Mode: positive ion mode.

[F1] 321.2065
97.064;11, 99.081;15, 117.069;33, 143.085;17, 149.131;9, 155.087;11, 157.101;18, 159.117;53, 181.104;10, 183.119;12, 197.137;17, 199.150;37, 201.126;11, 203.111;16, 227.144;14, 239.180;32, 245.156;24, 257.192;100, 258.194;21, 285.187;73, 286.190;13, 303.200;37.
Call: Composition C19H29O4+; not identified further. Another ion of the same compound would help confirm this. Retention time: 3.7 min.
Fragment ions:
m/z 99.081 C6H11O+
m/z 117.069 C9H9+
m/z 143.085 C11H11+ (C8H18O4 lost)
m/z 155.087 C12H11+ (C7H18O4 lost)
m/z 157.101 C12H13+ (C7H16O4 lost)
m/z 159.117 C12H15+ (C7H14O4 lost)
m/z 227.144 C16H19O+ (C3H10O3 lost)
m/z 239.180 C18H23+ (CH6O4 lost)
m/z 257.192 C18H25O+ (CH2O2 + H2O lost)

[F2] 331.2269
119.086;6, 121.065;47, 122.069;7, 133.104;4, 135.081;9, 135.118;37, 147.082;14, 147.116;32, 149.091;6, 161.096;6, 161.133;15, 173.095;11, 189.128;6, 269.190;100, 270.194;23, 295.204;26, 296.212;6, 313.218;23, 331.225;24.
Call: Ion C21H31O3+, likely [M+H]+ of C21H30O3; structure open. Retention time: 4.2 min.
Candidates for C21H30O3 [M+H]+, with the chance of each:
CC(O)(O)C1CCC2C3CC=C4CC(=O)C=CC4(C)C3CCC21C 5%
CC(O)C1(O)CCC2C3CCC4=CC(=O)C=CC4(C)C3CCC21C (in silico) 3%
COc1ccc2c(c1)CCC1C2CCC2(C)C1CCC2(O)C(C)O 3%
not listed 89%
Fragment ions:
m/z 119.086 C9H11+
m/z 121.065 C8H9O+
m/z 135.081 C9H11O+ (C12H20O2 lost)
m/z 135.118 C10H15+ (C11H16O3 lost)
m/z 147.116 C11H15+ (C10H16O3 lost)
m/z 161.096 C11H13O+ (C10H18O2 lost)
m/z 161.133 C12H17+ (C9H14O3 lost)
m/z 189.128 C13H17O+ (C8H14O2 lost)
m/z 269.190 C19H25O+ (C2H6O2 lost)
m/z 313.218 C21H29O2+ (H2O lost)
m/z 331.225 C21H31O3+ (precursor)

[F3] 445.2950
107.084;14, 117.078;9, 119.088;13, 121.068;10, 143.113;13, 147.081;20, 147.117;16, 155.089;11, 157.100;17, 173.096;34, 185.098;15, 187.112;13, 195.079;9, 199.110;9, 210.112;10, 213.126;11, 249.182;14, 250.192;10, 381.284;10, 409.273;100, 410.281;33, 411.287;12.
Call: Composition C27H41O5+; not identified further. Retention time: 4.8 min.
Fragment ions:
m/z 147.081 C10H11O+
m/z 147.117 C11H15+
m/z 173.096 C12H13O+
m/z 187.112 C13H15O+
m/z 409.273 C27H37O3+ (2 H2O lost)

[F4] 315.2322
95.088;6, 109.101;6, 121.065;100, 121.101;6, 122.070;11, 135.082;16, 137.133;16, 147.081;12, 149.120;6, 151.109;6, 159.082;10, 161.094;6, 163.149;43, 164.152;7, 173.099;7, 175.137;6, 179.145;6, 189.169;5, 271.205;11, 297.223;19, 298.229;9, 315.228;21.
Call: Ion C21H31O2+, likely [M+H]+ of C21H30O2; structure open. Class: Steroids and steroid derivatives. Retention time: 4.8 min.
Candidates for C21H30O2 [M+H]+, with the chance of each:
CC(O)C1CCC2C3CCC4=CC(=O)C=CC4(C)C3CCC12C (in silico) 11%
CCC1(O)CCC2C3CCC4=CC(=O)C=CC4(C)C3CCC21C 6%
not listed 83%
Fragment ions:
m/z 109.101 C8H13+
m/z 121.065 C8H9O+ (C13H22O lost)
m/z 121.101 C9H13+ (C12H18O2 lost)
m/z 135.082 C9H11O+ (C12H20O lost)
m/z 137.133 C10H17+ (C11H14O2 lost)
m/z 147.081 C10H11O+ (C11H20O lost)
m/z 159.082 C11H11O+ (C10H20O lost)
m/z 163.149 C12H19+ (C9H12O2 lost)
m/z 271.205 C19H27O+ (C2H4O lost)

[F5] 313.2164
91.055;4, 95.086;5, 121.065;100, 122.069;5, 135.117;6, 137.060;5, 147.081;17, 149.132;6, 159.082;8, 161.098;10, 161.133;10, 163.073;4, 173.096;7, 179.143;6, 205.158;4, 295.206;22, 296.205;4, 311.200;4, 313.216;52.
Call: Ion C21H29O2+, likely [M+H]+ of C21H28O2; structure open. Retention time: 5.1 min.
Candidates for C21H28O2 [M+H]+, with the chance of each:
Delta(1)-progesterone, CC(=O)C1CCC2C3CCC4=CC(=O)C=CC4(C)C3CCC12C 48%
CCCC12CCC3C(CCC4=CC(=O)C=CC43C)C1CCC2=O 5%
18-hydroxypregna-1,4,20-trien-3-one, C=CC1CCC2C3CCC4=CC(=O)C=CC4(C)C3CCC12CO 5%
not listed 42%
Fragment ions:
m/z 91.055 C7H7+
m/z 95.086 C7H11+
m/z 121.065 C8H9O+ (C13H20O lost)
m/z 135.117 C10H15+ (C11H14O2 lost)
m/z 137.060 C8H9O2+ (C13H20 lost)
m/z 147.081 C10H11O+ (C11H18O lost)
m/z 159.082 C11H11O+ (C10H18O lost)
m/z 161.133 C12H17+ (C9H12O2 lost)
m/z 173.096 C12H13O+ (C9H16O lost)
m/z 179.143 C12H19O+ (C9H10O lost)
m/z 295.206 C21H27O+ (H2O lost)
m/z 313.216 C21H29O2+ (precursor)

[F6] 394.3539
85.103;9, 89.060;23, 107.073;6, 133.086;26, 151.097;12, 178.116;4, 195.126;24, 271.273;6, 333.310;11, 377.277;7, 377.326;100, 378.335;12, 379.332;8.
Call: Ion C21H48NO5+, likely [M+NH4]+ of C21H44O5; structure open. Retention time: 6.9 min.
Candidates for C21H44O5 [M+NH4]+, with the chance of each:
2-[2-[2-(2-tridecoxyethoxy)ethoxy]ethoxy]ethanol, CCCCCCCCCCCCCOCCOCCOCCOCCO 24%
2-[2-[2-[2-(11-methyldodecoxy)ethoxy]ethoxy]ethoxy]ethanol, CC(C)CCCCCCCCCCOCCOCCOCCOCCO 10%
CCCCCCCCCC(C)CCOCCOCCOCCOCCO (in silico) 3%
not listed 63%
Fragment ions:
m/z 151.097 C6H15O4+
m/z 377.326 C21H45O5+ (NH3 lost)

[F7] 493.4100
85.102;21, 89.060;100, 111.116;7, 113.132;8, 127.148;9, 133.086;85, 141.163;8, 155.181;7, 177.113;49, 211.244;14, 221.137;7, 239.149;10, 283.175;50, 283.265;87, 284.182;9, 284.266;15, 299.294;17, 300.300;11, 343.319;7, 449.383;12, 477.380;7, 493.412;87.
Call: Ion C27H57O7+, likely [M+H]+ of C27H56O7; structure open. Retention time: 7.6 min.
Candidates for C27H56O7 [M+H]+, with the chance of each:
CCCCCCCCCCCCCCCOCCOCCOCCOCCOCCOCCO 45%
not listed 55%
Fragment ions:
m/z 85.102 C6H13+
m/z 111.116 C8H15+
m/z 127.148 C9H19+
m/z 239.149 C10H23O6+
m/z 283.175 C12H27O7+
m/z 299.294 C19H39O2+ (C8H18O5 lost)
m/z 477.380 C26H53O7+ (CH4 lost)
m/z 493.412 C27H57O7+ (precursor)

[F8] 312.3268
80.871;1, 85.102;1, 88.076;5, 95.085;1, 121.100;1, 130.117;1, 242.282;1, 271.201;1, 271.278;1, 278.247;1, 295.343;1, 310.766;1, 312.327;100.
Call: Composition C20H42NO+; not identified further. Retention time: 8.0 min.
Candidates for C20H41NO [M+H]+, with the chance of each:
4-hexadecylmorpholine, CCCCCCCCCCCCCCCCN1CCOCC1 11%
Icosanamide, CCCCCCCCCCCCCCCCCCCC(N)=O 9%
N-hexadecylbutanamide, CCCCCCCCCCCCCCCCNC(=O)CCC 3%
not listed 77%
Fragment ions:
m/z 85.102 C6H13+
m/z 88.076 C4H10NO+
m/z 95.085 C7H11+
m/z 312.327 C20H42NO+ (precursor)

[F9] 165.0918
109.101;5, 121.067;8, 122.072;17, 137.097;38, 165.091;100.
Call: Composition C10H13O2+; not identified further. May be an in-source fragment. Retention time: 8.0 min.
Fragment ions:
m/z 109.101 C8H13+ (C2O2 lost)
m/z 122.072 C8H10O+•
m/z 137.097 C9H13O+ (CO lost)
m/z 165.091 C10H13O2+ (precursor)

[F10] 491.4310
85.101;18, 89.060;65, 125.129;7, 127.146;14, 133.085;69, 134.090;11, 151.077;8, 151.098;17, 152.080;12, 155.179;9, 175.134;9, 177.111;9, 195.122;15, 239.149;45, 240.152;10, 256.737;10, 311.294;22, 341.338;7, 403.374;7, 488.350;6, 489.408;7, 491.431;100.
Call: Ion C28H59O6+, likely [M+H]+ of C28H58O6; structure open. Retention time: 8.5 min.
Candidates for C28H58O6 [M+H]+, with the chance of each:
2-[2-[2-[2-(2-octadecoxyethoxy)ethoxy]ethoxy]ethoxy]ethanol, CCCCCCCCCCCCCCCCCCOCCOCCOCCOCCOCCO 46%
not listed 54%
Fragment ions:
m/z 85.101 C6H13+
m/z 151.077 C9H11O2+
m/z 175.134 C9H19O3+
m/z 195.122 C8H19O5+
m/z 239.149 C10H23O6+
m/z 491.431 C28H59O6+ (precursor)

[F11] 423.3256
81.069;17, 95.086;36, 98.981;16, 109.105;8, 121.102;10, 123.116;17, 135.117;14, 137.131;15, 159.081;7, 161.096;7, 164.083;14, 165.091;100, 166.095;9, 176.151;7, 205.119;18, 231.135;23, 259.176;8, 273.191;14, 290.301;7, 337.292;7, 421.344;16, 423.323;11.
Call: Composition C29H43O2+; not identified further. Retention time: 8.7 min.
Candidates, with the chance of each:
Vatiquinone, CC(C)=CCCC(C)=CCCC(C)=CCCC(C)(O)CCC1=C(C)C(=O)C(C)=C(C)C1=O as [M+H-H2O]+ 30%
CC(C)=CCCC(C)=CC=CC(C)=CCCC1(C)CCc2c(C)c(O)c(C)c(C)c2O1 as [M+H]+ 14%
not listed 56%
Fragment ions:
m/z 81.069 C6H9+
m/z 95.086 C7H11+
m/z 121.102 C9H13+
m/z 135.117 C10H15+
m/z 159.081 C11H11O+
m/z 165.091 C10H13O2+
m/z 423.323 C29H43O2+ (precursor)

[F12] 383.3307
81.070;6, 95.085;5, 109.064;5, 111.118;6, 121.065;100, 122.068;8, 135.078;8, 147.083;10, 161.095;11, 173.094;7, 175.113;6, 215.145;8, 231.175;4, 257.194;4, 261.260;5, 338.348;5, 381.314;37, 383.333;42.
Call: Composition C27H43O+; not identified further. Retention time: 9.0 min.
Fragment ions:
m/z 81.070 C6H9+
m/z 95.085 C7H11+
m/z 109.064 C7H9O+
m/z 111.118 C8H15+
m/z 121.065 C8H9O+
m/z 175.113 C12H15O+
m/z 231.175 C16H23O+ (C11H20 lost)
m/z 383.333 C27H43O+ (precursor)

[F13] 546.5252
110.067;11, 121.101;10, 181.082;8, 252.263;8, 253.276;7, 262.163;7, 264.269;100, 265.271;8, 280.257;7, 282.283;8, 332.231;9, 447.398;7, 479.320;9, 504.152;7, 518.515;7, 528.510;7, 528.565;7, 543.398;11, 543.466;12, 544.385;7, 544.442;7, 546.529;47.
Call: Composition C36H68NO2+; not identified further. Retention time: 9.9 min.
Fragment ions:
m/z 121.101 C9H13+
m/z 264.269 C18H34N+
m/z 546.529 C36H68NO2+ (precursor)

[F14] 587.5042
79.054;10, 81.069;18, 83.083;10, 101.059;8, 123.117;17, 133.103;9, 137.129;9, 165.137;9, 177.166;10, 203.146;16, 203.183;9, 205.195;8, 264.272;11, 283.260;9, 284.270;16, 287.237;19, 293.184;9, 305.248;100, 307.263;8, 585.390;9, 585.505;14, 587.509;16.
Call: Composition C38H67O4+; not identified further. Retention time: 10.0 min.
Fragment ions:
m/z 79.054 C6H7+
m/z 81.069 C6H9+
m/z 101.059 C5H9O2+
m/z 123.117 C9H15+
m/z 205.195 C15H25+
m/z 287.237 C20H31O+
m/z 305.248 C20H33O2+
m/z 307.263 C20H35O2+

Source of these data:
Organism or sample type: Homo sapiens
Instrument: maXis impact HD
Method: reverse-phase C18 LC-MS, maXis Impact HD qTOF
Extract: 90% ethanol-water
Material: stool (fecal swab)
Study: American Gut Phase 1 - Metabolomics
